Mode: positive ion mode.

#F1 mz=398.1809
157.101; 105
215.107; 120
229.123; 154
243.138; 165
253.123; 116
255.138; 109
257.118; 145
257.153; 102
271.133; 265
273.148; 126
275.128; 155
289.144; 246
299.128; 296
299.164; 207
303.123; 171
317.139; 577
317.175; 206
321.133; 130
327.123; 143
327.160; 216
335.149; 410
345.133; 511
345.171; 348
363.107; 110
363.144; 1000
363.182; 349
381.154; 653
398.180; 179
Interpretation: C19H28NO8+; most likely C19H24O8 as [M+NH4]+. No structure assigned. Retention 314 s.

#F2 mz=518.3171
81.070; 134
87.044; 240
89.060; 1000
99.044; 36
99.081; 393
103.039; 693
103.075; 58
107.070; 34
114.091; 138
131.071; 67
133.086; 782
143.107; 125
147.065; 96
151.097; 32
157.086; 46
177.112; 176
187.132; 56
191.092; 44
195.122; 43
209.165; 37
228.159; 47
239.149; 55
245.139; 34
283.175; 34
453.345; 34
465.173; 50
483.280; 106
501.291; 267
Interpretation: C22H48NO12+; most likely C22H44O12 as [M+NH4]+. No structure assigned. Retention 314 s.

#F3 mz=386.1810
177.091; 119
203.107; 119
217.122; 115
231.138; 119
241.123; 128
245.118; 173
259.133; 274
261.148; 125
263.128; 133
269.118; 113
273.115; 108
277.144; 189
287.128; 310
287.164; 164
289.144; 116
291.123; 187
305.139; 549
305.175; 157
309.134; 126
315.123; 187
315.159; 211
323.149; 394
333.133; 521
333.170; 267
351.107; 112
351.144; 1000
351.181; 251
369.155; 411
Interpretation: C18H28NO8+; most likely C18H24O8 as [M+NH4]+. No structure assigned. Retention 314 s.

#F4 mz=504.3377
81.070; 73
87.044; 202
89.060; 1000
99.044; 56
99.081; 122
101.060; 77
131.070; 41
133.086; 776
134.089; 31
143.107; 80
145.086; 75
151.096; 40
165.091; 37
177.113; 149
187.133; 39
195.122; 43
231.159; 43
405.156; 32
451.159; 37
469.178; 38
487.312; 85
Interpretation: C22H50NO11+; most likely C22H46O11 as [M+NH4]+. No structure assigned. Likely class: Organooxygen compounds. Retention 315 s.

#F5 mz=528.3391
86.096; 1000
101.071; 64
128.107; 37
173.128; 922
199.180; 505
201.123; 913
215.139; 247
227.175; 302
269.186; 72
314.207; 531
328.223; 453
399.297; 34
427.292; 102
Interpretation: C25H46N5O7+; most likely C25H45N5O7 as [M+H]+. No structure assigned. Likely class: Carboxylic acids and derivatives. Retention 315 s.

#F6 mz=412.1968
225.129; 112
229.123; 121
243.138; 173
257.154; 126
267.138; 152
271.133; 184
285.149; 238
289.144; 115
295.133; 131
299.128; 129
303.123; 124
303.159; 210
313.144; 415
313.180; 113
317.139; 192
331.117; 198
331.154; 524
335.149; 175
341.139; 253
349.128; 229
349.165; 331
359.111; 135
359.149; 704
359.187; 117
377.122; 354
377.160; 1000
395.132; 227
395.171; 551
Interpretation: Fragments: 395.171 C20H27O8+, 377.160 C20H25O7+, 359.149 C20H23O6+, 331.154 C19H23O5+. C20H30NO8+; most likely C20H26O8 as [M+NH4]+. No structure assigned. Retention 316 s.

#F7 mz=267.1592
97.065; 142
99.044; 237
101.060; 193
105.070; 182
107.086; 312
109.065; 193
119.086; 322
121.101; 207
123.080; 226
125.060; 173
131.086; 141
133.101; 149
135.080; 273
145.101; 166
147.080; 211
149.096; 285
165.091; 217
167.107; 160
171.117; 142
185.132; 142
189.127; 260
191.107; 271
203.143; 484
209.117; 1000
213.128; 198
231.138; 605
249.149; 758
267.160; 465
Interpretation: The ion is C15H23O4+. Retention 317 s.

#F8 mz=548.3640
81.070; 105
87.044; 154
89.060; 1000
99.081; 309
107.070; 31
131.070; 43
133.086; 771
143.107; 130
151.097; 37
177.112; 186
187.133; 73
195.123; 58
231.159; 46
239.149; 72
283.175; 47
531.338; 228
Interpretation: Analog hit: undecaethylene glycol | OCCOCCOCCOCCOCCOCCOCCOCCOCCOCCOCCO | [M+NH4]+ | delta +28.0313 | +C2H4. Ion C24H54NO12+, neutral C24H50O12. Treat the relationship as a lead only. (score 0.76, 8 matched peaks). Retention 318 s.

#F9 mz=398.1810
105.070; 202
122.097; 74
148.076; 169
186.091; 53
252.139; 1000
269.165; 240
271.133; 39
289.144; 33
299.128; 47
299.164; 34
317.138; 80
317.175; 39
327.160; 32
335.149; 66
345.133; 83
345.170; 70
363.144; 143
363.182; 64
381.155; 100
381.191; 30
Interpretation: The ion is C19H28NO8+. Retention 320 s.

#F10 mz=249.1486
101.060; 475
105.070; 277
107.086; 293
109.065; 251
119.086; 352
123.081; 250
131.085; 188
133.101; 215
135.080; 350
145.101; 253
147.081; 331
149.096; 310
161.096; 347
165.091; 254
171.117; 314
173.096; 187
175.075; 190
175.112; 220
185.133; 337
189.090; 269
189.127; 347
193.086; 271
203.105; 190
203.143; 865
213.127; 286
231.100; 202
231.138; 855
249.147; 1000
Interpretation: Losses: H2O (water) to 231.138, CH2O2 (formic acid (or H2O + CO)) to 203.143. C15H20O3, [M+H]+: parthenolide or an isomer (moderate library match). C=C1C(=O)OC2C1CCC(C)=CCCC1(C)OC21 The isomer Damsin (C=C1C(=O)OC2C1CCC(C)C1CCC(=O)C12C) fits about as well. (Lipids and lipid-like molecules > Prenol lipids) Possibly an in-source product of F7. Retention 320 s.

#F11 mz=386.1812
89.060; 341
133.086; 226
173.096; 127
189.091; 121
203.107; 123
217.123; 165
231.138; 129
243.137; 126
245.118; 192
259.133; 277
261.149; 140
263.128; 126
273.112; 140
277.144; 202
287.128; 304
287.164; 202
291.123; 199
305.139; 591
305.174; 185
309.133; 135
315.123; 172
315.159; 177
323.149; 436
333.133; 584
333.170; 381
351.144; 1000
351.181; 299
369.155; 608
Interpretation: Peaks explained: 369.155 C18H25O8+, 351.144 C18H23O7+. C18H28NO8+; most likely C18H24O8 as [M+NH4]+. No structure assigned. Retention 321 s.

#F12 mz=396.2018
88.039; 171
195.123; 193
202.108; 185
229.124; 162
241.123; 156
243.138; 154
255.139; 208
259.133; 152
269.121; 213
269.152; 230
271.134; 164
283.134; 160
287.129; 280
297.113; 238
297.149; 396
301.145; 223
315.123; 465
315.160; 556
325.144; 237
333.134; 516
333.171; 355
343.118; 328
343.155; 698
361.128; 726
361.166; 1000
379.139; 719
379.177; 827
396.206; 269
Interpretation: C20H30NO7+; most likely C20H26O7 as [M+NH4]+. No structure assigned. Retention 321 s.

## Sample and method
Source given for the study: environmental samples
Mass spectrometer: Q Exactive
Preparation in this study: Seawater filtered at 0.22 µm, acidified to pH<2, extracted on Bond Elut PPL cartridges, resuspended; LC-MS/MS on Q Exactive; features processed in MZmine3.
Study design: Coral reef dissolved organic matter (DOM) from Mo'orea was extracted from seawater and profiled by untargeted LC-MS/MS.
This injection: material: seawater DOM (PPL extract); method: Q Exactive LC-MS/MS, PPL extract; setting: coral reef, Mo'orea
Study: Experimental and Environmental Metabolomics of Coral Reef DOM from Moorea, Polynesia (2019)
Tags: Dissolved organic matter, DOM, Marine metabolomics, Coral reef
